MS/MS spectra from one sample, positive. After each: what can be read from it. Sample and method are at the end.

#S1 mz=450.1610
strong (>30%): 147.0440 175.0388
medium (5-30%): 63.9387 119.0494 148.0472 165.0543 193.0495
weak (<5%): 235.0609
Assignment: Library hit: Asperulosidic acid; C18H24O12; [M+NH4]+; CC(=O)OCC1=CC(O)C2C(C(=O)O)=COC(OC3OC(CO)C(O)C(O)C3O)C12. Stereochemistry is not determined. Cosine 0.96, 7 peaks. Retention 73 s.

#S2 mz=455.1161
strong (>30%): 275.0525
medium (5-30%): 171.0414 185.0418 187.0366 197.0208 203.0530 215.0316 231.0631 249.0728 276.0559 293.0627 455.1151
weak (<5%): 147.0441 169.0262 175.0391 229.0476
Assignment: C18H24O12, seen as [M+Na]+. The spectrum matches Asperulosidic acid, CC(=O)OCC1=CC(O)C2C(C(=O)O)=COC(OC3OC(CO)C(O)C(O)C3O)C12 (MSI level 2). A positional isomer or stereoisomer could give the same spectrum. Retention 73 s.

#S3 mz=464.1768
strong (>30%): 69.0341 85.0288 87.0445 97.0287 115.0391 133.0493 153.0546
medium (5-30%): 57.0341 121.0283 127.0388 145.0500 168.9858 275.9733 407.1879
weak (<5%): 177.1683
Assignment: [M+NH4]+ of C19H26O12. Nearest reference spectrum Gaultherin, COC(=O)c1ccccc1OC1OC(COC2OCC(O)C(O)C2O)C(O)C(O)C1O; the fit is partial, so an isomer is as likely. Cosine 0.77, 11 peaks. Retention 104 s.

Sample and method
Organism: Euphorbiaceae
Mass spectrometer: Q-Exactive Plus
Preparation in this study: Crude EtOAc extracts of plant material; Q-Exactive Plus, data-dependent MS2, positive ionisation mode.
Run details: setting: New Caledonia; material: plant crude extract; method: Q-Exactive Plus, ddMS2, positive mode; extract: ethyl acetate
Project: New Caledonian Euphorbiaceae part1
Keywords: euphorbiaceae, new-caledonia
MassIVE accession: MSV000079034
